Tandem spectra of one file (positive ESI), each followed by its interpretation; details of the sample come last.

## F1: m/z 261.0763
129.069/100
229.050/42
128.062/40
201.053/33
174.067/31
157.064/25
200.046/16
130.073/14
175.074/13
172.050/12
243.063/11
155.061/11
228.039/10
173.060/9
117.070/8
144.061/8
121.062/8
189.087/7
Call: Ion formula C14H13O5+; adduct and structure open. RT = 3.0 min.
Chance of each structure: O=C(O)COc1ccc2c3c(c(=O)oc2c1)CCC3 as [M+H]+ 0.07; methyl 3-(2,4-dihydroxy-5-oxo-3-phenylfuran-2-yl)propanoate, COC(=O)CCC1(O)OC(=O)C(O)=C1c1ccccc1 as [M+H-H2O]+ 0.04; Cc1oc(C)c(-c2ccc3c(c2)OCO3)c1C(=O)O as [M+H]+ 0.04; other 0.85
Fragment ions: 201.053 C12H9O3+; 200.046 C12H8O3+•; 175.074 C11H11O2+; 174.067 C11H10O2+•; 173.060 C11H9O2+; 157.064 C11H9O+; 129.069 C10H9+; 128.062 C10H8+•; 117.070 C9H9+

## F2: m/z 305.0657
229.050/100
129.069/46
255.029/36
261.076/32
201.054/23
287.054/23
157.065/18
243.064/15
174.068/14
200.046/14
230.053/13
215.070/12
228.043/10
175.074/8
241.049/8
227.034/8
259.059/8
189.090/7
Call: Likely formula C15H12O7 ([M+H]+, ion C15H13O7+). RT = 3.1 min.
Fragment ions: 287.054 C15H11O6+; 261.076 C14H13O5+; 259.059 C14H11O5+; 243.064 C14H11O4+; 241.049 C14H9O4+; 229.050 C13H9O4+; 227.034 C13H7O4+; 215.070 C13H11O3+; 201.054 C12H9O3+; 200.046 C12H8O3+•; 189.090 C12H13O2+; 175.074 C11H11O2+; 174.068 C11H10O2+•; 157.065 C11H9O+; 129.069 C10H9+

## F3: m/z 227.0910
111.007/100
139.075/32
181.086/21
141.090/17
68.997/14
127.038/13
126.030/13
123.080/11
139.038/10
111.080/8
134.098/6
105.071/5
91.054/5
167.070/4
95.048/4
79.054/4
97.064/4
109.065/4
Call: Likely formula C11H14O5 ([M+H]+, ion C11H15O5+). RT = 2.9 min.
Fragment ions: 181.086 C10H13O3+; 167.070 C9H11O3+; 141.090 C8H13O2+; 139.075 C8H11O2+; 139.038 C7H7O3+; 127.038 C6H7O3+; 126.030 C6H6O3+•; 111.080 C7H11O+; 111.007 C5H3O3+; 95.048 C6H7O+; 91.054 C7H7+; 68.997 C3HO2+

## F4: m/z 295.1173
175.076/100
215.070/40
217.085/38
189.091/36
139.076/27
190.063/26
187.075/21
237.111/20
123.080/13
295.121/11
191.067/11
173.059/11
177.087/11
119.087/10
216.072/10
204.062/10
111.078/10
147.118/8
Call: Ion formula C15H19O6+; adduct and structure open. RT = 3.0 min.
Fragment ions: 237.111 C13H17O4+; 217.085 C13H13O3+; 215.070 C13H11O3+; 190.063 C11H10O3+•; 189.091 C12H13O2+; 187.075 C12H11O2+; 175.076 C11H11O2+; 173.059 C11H9O2+

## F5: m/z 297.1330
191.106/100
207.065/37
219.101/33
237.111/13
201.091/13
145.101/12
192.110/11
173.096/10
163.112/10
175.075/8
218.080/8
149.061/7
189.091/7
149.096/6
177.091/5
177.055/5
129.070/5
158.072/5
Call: Likely formula C15H20O6 ([M+H]+, ion C15H21O6+). RT = 3.1 min.
Fragment ions: 237.111 C13H17O4+; 219.101 C13H15O3+; 207.065 C11H11O4+; 201.091 C13H13O2+; 191.106 C12H15O2+; 189.091 C12H13O2+; 177.091 C11H13O2+; 177.055 C10H9O3+; 175.075 C11H11O2+; 173.096 C12H13O+; 163.112 C11H15O+; 149.096 C10H13O+; 145.101 C11H13+; 129.070 C10H9+

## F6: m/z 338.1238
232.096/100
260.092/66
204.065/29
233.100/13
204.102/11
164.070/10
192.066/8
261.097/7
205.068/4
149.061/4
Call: Ion formula C16H20NO7+; adduct and structure open. RT = 3.1 min.
Fragment ions: 232.096 C13H14NO3+; 204.102 C12H14NO2+; 204.065 C11H10NO3+; 164.070 C9H10NO2+

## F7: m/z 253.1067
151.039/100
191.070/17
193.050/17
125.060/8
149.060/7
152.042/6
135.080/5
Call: Likely formula C13H16O5 ([M+H]+, ion C13H17O5+). Class: Organooxygen compounds. RT = 2.9 min.
Fragment ions: 193.050 C10H9O4+; 191.070 C11H11O3+; 151.039 C8H7O3+; 135.080 C9H11O+; 125.060 C7H9O2+

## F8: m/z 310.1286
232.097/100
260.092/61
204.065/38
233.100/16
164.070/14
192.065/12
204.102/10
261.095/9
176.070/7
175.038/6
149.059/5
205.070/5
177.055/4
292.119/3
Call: Likely formula C15H19NO6 ([M+H]+, ion C15H20NO6+). RT = 3.1 min.
Fragment ions: 260.092 C14H14NO4+; 232.097 C13H14NO3+; 204.102 C12H14NO2+; 204.065 C11H10NO3+; 192.065 C10H10NO3+; 176.070 C10H10NO2+; 175.038 C10H7O3+; 164.070 C9H10NO2+; 149.059 C9H9O2+

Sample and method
Sample origin: Curreya grandicipis
Mass spectrometer: impact HD
Preparation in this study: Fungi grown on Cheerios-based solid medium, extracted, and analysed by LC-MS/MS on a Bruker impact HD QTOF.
Medium: Cheerios-based medium
Material: fungal culture extract
Title: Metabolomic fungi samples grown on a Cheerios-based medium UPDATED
